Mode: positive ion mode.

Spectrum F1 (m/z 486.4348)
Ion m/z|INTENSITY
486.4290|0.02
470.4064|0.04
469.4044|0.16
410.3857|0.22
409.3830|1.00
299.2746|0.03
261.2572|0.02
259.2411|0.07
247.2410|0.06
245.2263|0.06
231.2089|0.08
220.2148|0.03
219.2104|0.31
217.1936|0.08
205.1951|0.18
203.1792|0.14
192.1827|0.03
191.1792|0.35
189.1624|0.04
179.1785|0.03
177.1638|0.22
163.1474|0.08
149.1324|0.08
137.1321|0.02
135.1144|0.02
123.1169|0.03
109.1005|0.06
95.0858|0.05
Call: C32H56NO2+; most likely C32H52O2 as [M+NH4]+. No structure assigned. Class: Prenol lipids. RT 19.4 min.
Peaks:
  486.4290 C32H56NO2+ (precursor)
  469.4044 C32H53O2+
  409.3830 C30H49+
  259.2411 C19H31+
  247.2410 C18H31+
  245.2263 C18H29+
  219.2104 C16H27+
  205.1951 C15H25+
  177.1638 C13H21+
  109.1005 C8H13+
  95.0858 C7H11+
Chance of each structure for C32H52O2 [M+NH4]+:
  lupeol acetate, C=C(C)C1CCC2(C)CCC3(C)C(CCC4C5(C)CCC(OC(C)=O)C(C)(C)C5CCC43C)C12 19%
  taraxasterol acetate, C=C1CCC2(C)CCC3(C)C(CCC4C5(C)CCC(OC(C)=O)C(C)(C)C5CCC43C)C2C1C 12%
  Germanicol acetate, CC(=O)OC1CCC2(C)C(CCC3(C)C2CCC2C4=CC(C)(C)CCC4(C)CCC23C)C1(C)C 9%
  not listed 60%

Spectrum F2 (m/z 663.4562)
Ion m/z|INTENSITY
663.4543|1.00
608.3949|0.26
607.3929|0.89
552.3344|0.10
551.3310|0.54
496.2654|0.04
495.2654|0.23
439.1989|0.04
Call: Neutral formula C42H63O4P ([M+H]+); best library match Tris(2,4-di-tert-butylphenyl)phosphate, SMILES C(C)(C)(C)c1ccc(OP(=O)(Oc2ccc(C(C)(C)C)cc2C(C)(C)C)Oc2ccc(C(C)(C)C)cc2C(C)(C)C)c(C(C)(C)C)c1. Class: Organic acids and derivatives > Organic phosphoric acids and derivatives. RT 19.4 min.
Peaks:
  663.4543 C42H64O4P+ (precursor)
  607.3929 C38H56O4P+
  551.3310 C34H48O4P+
  495.2654 C30H40O4P+

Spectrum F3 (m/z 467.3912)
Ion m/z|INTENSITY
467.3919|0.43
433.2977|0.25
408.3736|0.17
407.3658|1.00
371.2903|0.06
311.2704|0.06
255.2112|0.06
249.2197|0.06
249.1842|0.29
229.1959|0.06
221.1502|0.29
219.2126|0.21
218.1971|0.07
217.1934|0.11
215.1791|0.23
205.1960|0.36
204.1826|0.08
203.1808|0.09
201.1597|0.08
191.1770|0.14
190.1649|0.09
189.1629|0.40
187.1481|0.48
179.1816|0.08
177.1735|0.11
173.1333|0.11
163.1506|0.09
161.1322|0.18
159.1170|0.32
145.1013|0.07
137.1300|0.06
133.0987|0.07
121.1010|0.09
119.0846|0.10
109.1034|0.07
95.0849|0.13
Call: Composition C32H51O2+; not identified further. Class: Prenol lipids. RT 19.6 min.
Peaks:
  467.3919 C32H51O2+ (precursor)
  408.3736 C30H48+•
  407.3658 C30H47+
  255.2112 C19H27+
  249.1842 C16H25O2+
  229.1959 C17H25+
  215.1791 C16H23+
  205.1960 C15H25+
  187.1481 C14H19+
  173.1333 C13H17+
  159.1170 C12H15+
  145.1013 C11H13+
  119.0846 C9H11+
  95.0849 C7H11+

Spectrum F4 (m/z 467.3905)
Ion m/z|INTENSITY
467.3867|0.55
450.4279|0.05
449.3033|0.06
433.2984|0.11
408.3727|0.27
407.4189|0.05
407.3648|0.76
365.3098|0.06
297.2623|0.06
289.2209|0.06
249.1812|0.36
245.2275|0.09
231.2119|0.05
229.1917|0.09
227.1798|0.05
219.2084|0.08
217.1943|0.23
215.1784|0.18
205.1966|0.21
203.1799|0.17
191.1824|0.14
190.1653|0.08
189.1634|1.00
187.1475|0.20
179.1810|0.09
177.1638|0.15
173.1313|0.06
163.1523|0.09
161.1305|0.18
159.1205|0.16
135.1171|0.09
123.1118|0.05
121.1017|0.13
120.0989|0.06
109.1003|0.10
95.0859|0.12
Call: Composition C32H51O2+; not identified further. Class: Prenol lipids. RT 19.7 min.
Peaks:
  467.3867 C32H51O2+ (precursor)
  408.3727 C30H48+•
  407.3648 C30H47+
  245.2275 C18H29+
  231.2119 C17H27+
  227.1798 C17H23+
  217.1943 C16H25+
  215.1784 C16H23+
  187.1475 C14H19+
  177.1638 C13H21+
  109.1003 C8H13+
  95.0859 C7H11+

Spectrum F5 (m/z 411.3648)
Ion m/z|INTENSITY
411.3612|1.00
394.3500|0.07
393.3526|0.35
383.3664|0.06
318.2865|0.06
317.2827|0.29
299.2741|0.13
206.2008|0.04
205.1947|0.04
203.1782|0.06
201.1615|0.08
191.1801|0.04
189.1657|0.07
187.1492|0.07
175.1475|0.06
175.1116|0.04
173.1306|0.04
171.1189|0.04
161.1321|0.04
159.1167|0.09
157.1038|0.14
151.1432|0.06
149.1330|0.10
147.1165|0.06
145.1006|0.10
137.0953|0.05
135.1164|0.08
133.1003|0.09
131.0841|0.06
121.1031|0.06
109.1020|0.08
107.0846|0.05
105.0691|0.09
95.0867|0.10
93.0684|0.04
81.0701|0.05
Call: Composition C29H47O+; not identified further. RT 19.8 min.
Peaks:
  411.3612 C29H47O+ (precursor)
  393.3526 C29H45+
  383.3664 C28H47+
  317.2827 C22H37O+
  299.2741 C22H35+
  205.1947 C15H25+
  187.1492 C14H19+
  175.1116 C12H15O+
  159.1167 C12H15+
  147.1165 C11H15+
  145.1006 C11H13+
  137.0953 C9H13O+
  109.1020 C8H13+
  107.0846 C8H11+
  105.0691 C8H9+
  81.0701 C6H9+

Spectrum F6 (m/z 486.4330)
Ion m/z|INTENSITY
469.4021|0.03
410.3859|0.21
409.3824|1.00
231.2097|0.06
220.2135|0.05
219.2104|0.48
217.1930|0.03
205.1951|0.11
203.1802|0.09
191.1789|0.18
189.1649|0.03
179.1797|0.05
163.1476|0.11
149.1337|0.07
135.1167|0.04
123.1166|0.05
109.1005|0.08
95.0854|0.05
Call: C32H56NO2+; most likely C32H52O2 as [M+NH4]+. No structure assigned. Class: Prenol lipids. RT 19.8 min.
Peaks:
  409.3824 C30H49+
  231.2097 C17H27+
  219.2104 C16H27+
  205.1951 C15H25+
  179.1797 C13H23+
  109.1005 C8H13+
  95.0854 C7H11+
Chance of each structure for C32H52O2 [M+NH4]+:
  lupeol acetate, C=C(C)C1CCC2(C)CCC3(C)C(CCC4C5(C)CCC(OC(C)=O)C(C)(C)C5CCC43C)C12 19%
  taraxasterol acetate, C=C1CCC2(C)CCC3(C)C(CCC4C5(C)CCC(OC(C)=O)C(C)(C)C5CCC43C)C2C1C 12%
  Germanicol acetate, CC(=O)OC1CCC2(C)C(CCC3(C)C2CCC2C4=CC(C)(C)CCC4(C)CCC23C)C1(C)C 9%
  not listed 60%

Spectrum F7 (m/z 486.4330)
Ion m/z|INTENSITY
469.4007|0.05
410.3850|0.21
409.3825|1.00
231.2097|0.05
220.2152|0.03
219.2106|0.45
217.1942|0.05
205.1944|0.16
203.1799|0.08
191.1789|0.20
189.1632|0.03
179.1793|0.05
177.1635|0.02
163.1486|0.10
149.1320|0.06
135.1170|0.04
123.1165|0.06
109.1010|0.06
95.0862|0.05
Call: C32H56NO2+; most likely C32H52O2 as [M+NH4]+. No structure assigned. Class: Prenol lipids. RT 19.9 min.
Peaks:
  409.3825 C30H49+
  231.2097 C17H27+
  219.2106 C16H27+
  217.1942 C16H25+
  205.1944 C15H25+
  179.1793 C13H23+
  109.1010 C8H13+
  95.0862 C7H11+
Chance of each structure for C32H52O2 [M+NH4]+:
  lupeol acetate, C=C(C)C1CCC2(C)CCC3(C)C(CCC4C5(C)CCC(OC(C)=O)C(C)(C)C5CCC43C)C12 19%
  taraxasterol acetate, C=C1CCC2(C)CCC3(C)C(CCC4C5(C)CCC(OC(C)=O)C(C)(C)C5CCC43C)C2C1C 12%
  Germanicol acetate, CC(=O)OC1CCC2(C)C(CCC3(C)C2CCC2C4=CC(C)(C)CCC4(C)CCC23C)C1(C)C 9%
  not listed 60%

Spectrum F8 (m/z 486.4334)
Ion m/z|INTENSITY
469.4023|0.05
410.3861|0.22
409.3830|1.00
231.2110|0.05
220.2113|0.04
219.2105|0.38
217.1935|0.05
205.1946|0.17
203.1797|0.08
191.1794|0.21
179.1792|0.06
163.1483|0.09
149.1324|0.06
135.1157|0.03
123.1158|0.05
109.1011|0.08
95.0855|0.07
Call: C32H56NO2+; most likely C32H52O2 as [M+NH4]+. No structure assigned. Class: Prenol lipids. RT 19.9 min.
Peaks:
  469.4023 C32H53O2+
  409.3830 C30H49+
  231.2110 C17H27+
  219.2105 C16H27+
  205.1946 C15H25+
  179.1792 C13H23+
  109.1011 C8H13+
  95.0855 C7H11+
Chance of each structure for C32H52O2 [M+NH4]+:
  lupeol acetate, C=C(C)C1CCC2(C)CCC3(C)C(CCC4C5(C)CCC(OC(C)=O)C(C)(C)C5CCC43C)C12 19%
  taraxasterol acetate, C=C1CCC2(C)CCC3(C)C(CCC4C5(C)CCC(OC(C)=O)C(C)(C)C5CCC43C)C2C1C 12%
  Germanicol acetate, CC(=O)OC1CCC2(C)C(CCC3(C)C2CCC2C4=CC(C)(C)CCC4(C)CCC23C)C1(C)C 9%
  not listed 60%

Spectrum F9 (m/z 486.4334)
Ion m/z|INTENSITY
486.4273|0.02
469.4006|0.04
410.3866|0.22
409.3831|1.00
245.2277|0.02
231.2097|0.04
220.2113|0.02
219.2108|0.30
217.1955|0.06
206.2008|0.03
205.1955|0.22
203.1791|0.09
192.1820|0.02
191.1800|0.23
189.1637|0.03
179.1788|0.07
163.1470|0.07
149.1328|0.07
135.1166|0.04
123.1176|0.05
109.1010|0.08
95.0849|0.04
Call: C32H56NO2+; most likely C32H52O2 as [M+NH4]+. No structure assigned. Class: Prenol lipids. RT 19.9 min.
Peaks:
  486.4273 C32H56NO2+ (precursor)
  409.3831 C30H49+
  231.2097 C17H27+
  219.2108 C16H27+
  217.1955 C16H25+
  205.1955 C15H25+
  179.1788 C13H23+
  109.1010 C8H13+
  95.0849 C7H11+
Chance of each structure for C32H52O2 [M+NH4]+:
  lupeol acetate, C=C(C)C1CCC2(C)CCC3(C)C(CCC4C5(C)CCC(OC(C)=O)C(C)(C)C5CCC43C)C12 19%
  taraxasterol acetate, C=C1CCC2(C)CCC3(C)C(CCC4C5(C)CCC(OC(C)=O)C(C)(C)C5CCC43C)C2C1C 12%
  Germanicol acetate, CC(=O)OC1CCC2(C)C(CCC3(C)C2CCC2C4=CC(C)(C)CCC4(C)CCC23C)C1(C)C 9%
  not listed 60%

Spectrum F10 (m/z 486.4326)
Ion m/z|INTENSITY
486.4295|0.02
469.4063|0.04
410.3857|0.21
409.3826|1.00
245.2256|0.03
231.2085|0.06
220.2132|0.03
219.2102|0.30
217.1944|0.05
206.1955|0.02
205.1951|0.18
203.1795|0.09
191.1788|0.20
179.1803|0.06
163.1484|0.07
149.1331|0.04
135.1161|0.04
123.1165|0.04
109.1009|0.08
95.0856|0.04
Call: C32H56NO2+; most likely C32H52O2 as [M+NH4]+. No structure assigned. Class: Prenol lipids. RT 19.9 min.
Peaks:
  486.4295 C32H56NO2+ (precursor)
  469.4063 C32H53O2+
  409.3826 C30H49+
  219.2102 C16H27+
  217.1944 C16H25+
  205.1951 C15H25+
  179.1803 C13H23+
  109.1009 C8H13+
  95.0856 C7H11+
Chance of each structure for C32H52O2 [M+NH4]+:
  lupeol acetate, C=C(C)C1CCC2(C)CCC3(C)C(CCC4C5(C)CCC(OC(C)=O)C(C)(C)C5CCC43C)C12 19%
  taraxasterol acetate, C=C1CCC2(C)CCC3(C)C(CCC4C5(C)CCC(OC(C)=O)C(C)(C)C5CCC43C)C2C1C 12%
  Germanicol acetate, CC(=O)OC1CCC2(C)C(CCC3(C)C2CCC2C4=CC(C)(C)CCC4(C)CCC23C)C1(C)C 9%
  not listed 60%

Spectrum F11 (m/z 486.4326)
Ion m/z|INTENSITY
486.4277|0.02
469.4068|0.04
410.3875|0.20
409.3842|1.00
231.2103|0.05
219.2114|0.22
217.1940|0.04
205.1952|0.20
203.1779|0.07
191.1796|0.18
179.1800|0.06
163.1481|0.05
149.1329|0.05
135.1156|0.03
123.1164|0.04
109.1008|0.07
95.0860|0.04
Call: C32H56NO2+; most likely C32H52O2 as [M+NH4]+. No structure assigned. Class: Prenol lipids. RT 19.9 min.
Peaks:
  486.4277 C32H56NO2+ (precursor)
  409.3842 C30H49+
  231.2103 C17H27+
  219.2114 C16H27+
  205.1952 C15H25+
  179.1800 C13H23+
  109.1008 C8H13+
  95.0860 C7H11+
Chance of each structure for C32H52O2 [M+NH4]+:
  lupeol acetate, C=C(C)C1CCC2(C)CCC3(C)C(CCC4C5(C)CCC(OC(C)=O)C(C)(C)C5CCC43C)C12 19%
  taraxasterol acetate, C=C1CCC2(C)CCC3(C)C(CCC4C5(C)CCC(OC(C)=O)C(C)(C)C5CCC43C)C2C1C 12%
  Germanicol acetate, CC(=O)OC1CCC2(C)C(CCC3(C)C2CCC2C4=CC(C)(C)CCC4(C)CCC23C)C1(C)C 9%
  not listed 60%

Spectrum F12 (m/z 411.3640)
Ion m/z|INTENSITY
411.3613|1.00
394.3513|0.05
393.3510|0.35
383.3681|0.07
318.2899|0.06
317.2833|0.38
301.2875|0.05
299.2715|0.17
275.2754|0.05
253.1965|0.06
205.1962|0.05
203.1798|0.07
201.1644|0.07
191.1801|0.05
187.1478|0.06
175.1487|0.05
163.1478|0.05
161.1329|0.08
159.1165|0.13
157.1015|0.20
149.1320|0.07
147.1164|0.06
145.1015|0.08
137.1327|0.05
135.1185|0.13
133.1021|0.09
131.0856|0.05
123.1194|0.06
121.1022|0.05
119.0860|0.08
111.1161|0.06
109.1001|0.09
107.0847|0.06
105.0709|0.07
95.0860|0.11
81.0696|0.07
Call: Composition C29H47O+; not identified further. RT 19.9 min.
Peaks:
  411.3613 C29H47O+ (precursor)
  393.3510 C29H45+
  383.3681 C28H47+
  318.2899 C22H38O+•
  317.2833 C22H37O+
  301.2875 C22H37+
  299.2715 C22H35+
  253.1965 C19H25+
  205.1962 C15H25+
  201.1644 C15H21+
  187.1478 C14H19+
  159.1165 C12H15+
  157.1015 C12H13+
  147.1164 C11H15+
  145.1015 C11H13+
  137.1327 C10H17+
  131.0856 C10H11+
  119.0860 C9H11+
  111.1161 C8H15+
  107.0847 C8H11+
  95.0860 C7H11+
  81.0696 C6H9+

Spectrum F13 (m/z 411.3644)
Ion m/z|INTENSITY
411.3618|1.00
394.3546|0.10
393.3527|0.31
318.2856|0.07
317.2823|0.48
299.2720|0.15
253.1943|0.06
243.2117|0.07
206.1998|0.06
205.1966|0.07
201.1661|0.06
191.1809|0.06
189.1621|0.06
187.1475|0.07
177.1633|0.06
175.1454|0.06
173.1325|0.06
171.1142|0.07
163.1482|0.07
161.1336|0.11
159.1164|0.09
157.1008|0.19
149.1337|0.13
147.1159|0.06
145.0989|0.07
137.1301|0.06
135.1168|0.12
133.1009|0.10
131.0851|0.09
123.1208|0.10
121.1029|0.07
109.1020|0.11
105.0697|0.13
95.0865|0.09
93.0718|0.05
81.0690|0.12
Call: Composition C29H47O+; not identified further. RT 20.0 min.
Peaks:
  411.3618 C29H47O+ (precursor)
  393.3527 C29H45+
  317.2823 C22H37O+
  299.2720 C22H35+
  253.1943 C19H25+
  243.2117 C18H27+
  187.1475 C14H19+
  177.1633 C13H21+
  173.1325 C13H17+
  159.1164 C12H15+
  157.1008 C12H13+
  147.1159 C11H15+
  131.0851 C10H11+
  109.1020 C8H13+
  105.0697 C8H9+
  95.0865 C7H11+
  81.0690 C6H9+

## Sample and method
Source given for the study: eudicotyledons
Acquired on: Maxis II q-TOF
Preparation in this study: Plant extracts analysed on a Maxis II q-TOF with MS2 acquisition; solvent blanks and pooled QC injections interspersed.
Data set: Various plant parts
